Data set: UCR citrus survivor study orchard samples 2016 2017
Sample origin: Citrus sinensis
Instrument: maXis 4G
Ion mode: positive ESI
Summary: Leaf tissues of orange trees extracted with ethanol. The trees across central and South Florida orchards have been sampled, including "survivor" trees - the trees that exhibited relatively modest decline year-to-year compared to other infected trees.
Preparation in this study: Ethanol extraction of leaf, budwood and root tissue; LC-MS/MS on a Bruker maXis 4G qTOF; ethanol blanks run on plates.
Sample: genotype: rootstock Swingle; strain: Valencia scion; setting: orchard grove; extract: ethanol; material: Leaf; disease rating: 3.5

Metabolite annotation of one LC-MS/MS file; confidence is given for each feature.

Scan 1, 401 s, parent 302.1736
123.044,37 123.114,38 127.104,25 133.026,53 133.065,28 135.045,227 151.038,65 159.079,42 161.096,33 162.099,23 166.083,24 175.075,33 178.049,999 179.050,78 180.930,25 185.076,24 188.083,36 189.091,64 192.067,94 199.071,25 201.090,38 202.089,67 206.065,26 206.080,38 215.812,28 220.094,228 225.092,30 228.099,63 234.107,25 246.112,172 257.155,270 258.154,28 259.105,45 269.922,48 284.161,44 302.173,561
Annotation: Ion C18H24NO3+, likely [M+H]+ of C18H23NO3; structure open. (p = 0.96).
Peak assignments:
  302.173: C18H24NO3+ (precursor)
  257.155: C17H21O2+ loss of CH3NO
  246.112: C14H16NO3+ loss of C4H8
  192.067: C10H10NO3+
  189.091: C12H13O2+
  178.049: C9H8NO3+
  159.079: C11H11O+
  151.038: C8H7O3+
  135.045: C8H7O2+

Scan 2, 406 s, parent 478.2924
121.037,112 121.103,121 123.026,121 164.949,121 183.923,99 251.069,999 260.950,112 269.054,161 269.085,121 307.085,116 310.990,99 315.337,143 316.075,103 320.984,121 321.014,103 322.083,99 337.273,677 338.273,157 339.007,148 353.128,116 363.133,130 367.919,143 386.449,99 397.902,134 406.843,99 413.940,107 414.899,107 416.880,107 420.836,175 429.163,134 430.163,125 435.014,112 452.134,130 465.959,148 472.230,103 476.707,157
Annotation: Level 3: LPE 18:2 | C23H44NO7P | [M+H]+. The chain is known only by its carbons and double bonds.
Peak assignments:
  337.273: C21H37O3+

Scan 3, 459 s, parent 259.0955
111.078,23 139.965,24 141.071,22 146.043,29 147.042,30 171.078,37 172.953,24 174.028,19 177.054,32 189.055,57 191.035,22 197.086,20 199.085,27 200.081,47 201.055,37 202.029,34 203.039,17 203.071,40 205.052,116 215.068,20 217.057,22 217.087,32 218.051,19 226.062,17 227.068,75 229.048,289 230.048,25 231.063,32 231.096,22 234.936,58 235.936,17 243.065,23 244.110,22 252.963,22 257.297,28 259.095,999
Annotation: Ion formula C15H15O4+; adduct and structure open. (p = 0.91).
Chance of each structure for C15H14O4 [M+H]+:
  4-methoxy-8,8-dimethylpyrano[2,3-f]chromen-2-one, COc1cc(=O)oc2c3c(ccc12)OC(C)(C)C=C3: 0.12
  Xanthoxyletin, COc1c2c(cc3oc(=O)ccc13)OC(C)(C)C=C2: 0.08
  Alloxanthoxyletin, COc1cc2oc(=O)ccc2c2c1C=CC(C)(C)O2: 0.05
  5-Methoxyseselin, COc1cc2c(c3oc(=O)ccc13)C=CC(C)(C)O2: 0.05
  other: 0.70
Peak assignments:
  259.095: C15H15O4+ (precursor)
  243.065: C14H11O4+ loss of CH4
  231.063: C13H11O4+ loss of C2H4
  229.048: C13H9O4+ loss of C2H6
  227.068: C14H11O3+ loss of CH4O
  217.087: C13H13O3+ loss of C2H2O
  215.068: C13H11O3+ loss of C2H4O
  203.071: C12H11O3+ loss of C3H4O
  201.055: C12H9O3+ loss of C3H6O
  191.035: C10H7O4+ loss of C5H8
  189.055: C11H9O3+ loss of C4H6O
  177.054: C10H9O3+ loss of C5H6O

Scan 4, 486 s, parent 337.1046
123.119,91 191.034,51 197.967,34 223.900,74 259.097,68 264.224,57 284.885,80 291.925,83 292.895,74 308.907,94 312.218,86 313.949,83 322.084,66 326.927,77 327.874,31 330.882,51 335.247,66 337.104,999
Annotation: Not annotated.

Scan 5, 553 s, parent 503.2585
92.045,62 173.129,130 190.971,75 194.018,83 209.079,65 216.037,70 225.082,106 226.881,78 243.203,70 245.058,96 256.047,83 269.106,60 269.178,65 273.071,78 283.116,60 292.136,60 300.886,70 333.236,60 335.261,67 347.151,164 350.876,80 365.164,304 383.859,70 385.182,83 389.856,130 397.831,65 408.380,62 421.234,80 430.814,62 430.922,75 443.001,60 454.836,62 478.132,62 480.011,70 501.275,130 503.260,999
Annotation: Unassigned.

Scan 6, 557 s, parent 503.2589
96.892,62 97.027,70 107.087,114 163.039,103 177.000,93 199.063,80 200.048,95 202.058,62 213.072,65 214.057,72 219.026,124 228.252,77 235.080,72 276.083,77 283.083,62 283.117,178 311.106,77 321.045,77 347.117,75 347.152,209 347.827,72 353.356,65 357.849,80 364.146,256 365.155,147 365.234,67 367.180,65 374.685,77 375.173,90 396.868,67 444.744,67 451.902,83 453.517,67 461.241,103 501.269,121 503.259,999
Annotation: Unknown.

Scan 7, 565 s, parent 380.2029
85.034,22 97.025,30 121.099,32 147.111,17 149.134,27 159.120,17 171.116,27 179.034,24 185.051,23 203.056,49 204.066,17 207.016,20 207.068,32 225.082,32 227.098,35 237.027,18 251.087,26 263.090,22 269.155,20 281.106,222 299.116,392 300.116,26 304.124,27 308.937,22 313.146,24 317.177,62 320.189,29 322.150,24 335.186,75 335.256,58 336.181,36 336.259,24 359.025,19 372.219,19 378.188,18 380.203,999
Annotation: No annotation.

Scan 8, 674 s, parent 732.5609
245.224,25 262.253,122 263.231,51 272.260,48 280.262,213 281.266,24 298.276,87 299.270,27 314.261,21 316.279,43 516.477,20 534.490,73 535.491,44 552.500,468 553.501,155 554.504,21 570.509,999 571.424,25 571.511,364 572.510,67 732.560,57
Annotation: Ion C40H78NO10+, likely [M+H]+ of C40H77NO10; structure open. (p = 0.98).
Peak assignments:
  732.560: C40H78NO10+ (precursor)
  570.509: C34H68NO5+
  552.500: C34H66NO4+
  535.491: C38H63O+
  534.490: C34H64NO3+
  298.276: C18H36NO2+
  280.262: C18H34NO+
  272.260: C16H34NO2+
  262.253: C18H32N+

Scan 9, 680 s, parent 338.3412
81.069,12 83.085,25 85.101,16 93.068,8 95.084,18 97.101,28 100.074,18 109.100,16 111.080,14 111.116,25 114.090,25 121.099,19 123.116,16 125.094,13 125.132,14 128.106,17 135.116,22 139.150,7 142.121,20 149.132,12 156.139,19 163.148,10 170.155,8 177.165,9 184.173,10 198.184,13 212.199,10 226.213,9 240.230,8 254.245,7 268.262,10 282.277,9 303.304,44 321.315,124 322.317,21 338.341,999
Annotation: FA 22:1 amide, C22H43NO, [M+H]+ (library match). Double-bond position and branching are not determined.
Peak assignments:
  338.341: C22H44NO+ (precursor)
  321.315: C22H41O+ loss of NH3
  303.304: C22H39+ loss of H2O + NH3
  282.277: C18H36NO+ loss of C4H8
  268.262: C17H34NO+ loss of C5H10
  212.199: C13H26NO+
  198.184: C12H24NO+
  177.165: C13H21+
  170.155: C10H20NO+
  163.148: C12H19+
  156.139: C9H18NO+
  149.132: C11H17+
  142.121: C8H16NO+
  135.116: C10H15+
  128.106: C7H14NO+
  125.132: C9H17+
  125.094: C8H13O+
  123.116: C9H15+
  114.090: C6H12NO+
  111.116: C8H15+
  111.080: C7H11O+
  109.100: C8H13+
  100.074: C5H10NO+
  97.101: C7H13+
  85.101: C6H13+
  83.085: C6H11+
  81.069: C6H9+

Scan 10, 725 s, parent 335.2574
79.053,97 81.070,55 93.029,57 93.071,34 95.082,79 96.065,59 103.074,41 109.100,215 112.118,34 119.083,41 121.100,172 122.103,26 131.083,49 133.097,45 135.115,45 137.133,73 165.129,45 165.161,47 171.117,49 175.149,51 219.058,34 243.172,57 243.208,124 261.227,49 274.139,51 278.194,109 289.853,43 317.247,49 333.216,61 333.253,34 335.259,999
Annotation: Ion formula C21H35O3+; adduct and structure open. (p = 0.98).
Peak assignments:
  317.247: C21H33O2+ loss of H2O
  243.208: C18H27+ loss of C3H8O3
  175.149: C13H19+
  171.117: C13H15+
  137.133: C10H17+
  135.115: C10H15+
  121.100: C9H13+
  109.100: C8H13+
  93.071: C7H9+
  81.070: C6H9+
  79.053: C6H7+

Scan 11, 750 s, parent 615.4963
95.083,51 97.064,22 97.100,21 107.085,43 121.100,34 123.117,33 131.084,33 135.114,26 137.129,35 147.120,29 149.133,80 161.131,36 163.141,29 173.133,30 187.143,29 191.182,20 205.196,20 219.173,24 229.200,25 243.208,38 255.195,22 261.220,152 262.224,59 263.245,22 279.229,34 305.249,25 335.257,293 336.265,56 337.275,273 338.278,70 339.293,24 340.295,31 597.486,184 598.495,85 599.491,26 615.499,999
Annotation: Ion formula probably C39H67O5+.
Peak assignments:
  615.499: C39H67O5+ (precursor)
  597.486: C39H65O4+ loss of H2O
  337.275: C21H37O3+
  335.257: C21H35O3+
  305.249: C20H33O2+
  261.220: C18H29O+
  255.195: C15H27O3+
  219.173: C15H23O+
  205.196: C15H25+
  173.133: C13H17+
  161.131: C12H17+
  149.133: C11H17+
  131.084: C10H11+
  123.117: C9H15+
  121.100: C9H13+
  107.085: C8H11+
  97.100: C7H13+
  97.064: C6H9O+

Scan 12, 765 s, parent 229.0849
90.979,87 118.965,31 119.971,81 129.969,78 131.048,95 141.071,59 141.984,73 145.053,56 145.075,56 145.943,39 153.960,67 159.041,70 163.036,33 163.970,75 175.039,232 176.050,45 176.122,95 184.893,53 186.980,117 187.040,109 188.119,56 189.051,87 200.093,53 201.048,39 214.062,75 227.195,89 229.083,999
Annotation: Unknown.

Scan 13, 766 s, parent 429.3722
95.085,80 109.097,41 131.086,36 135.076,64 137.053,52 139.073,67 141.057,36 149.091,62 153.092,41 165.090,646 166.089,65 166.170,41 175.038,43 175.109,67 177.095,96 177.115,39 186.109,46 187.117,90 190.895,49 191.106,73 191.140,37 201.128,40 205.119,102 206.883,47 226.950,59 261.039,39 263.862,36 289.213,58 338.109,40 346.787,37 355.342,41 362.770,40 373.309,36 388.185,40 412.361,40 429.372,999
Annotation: Ion formula C29H49O2+; adduct and structure open. (p = 0.96).
Peak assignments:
  429.372: C29H49O2+ (precursor)
  373.309: C25H41O2+ loss of C4H8
  289.213: C19H29O2+
  201.128: C14H17O+
  191.106: C12H15O2+
  165.090: C10H13O2+
  153.092: C9H13O2+
  131.086: C10H11+
  95.085: C7H11+
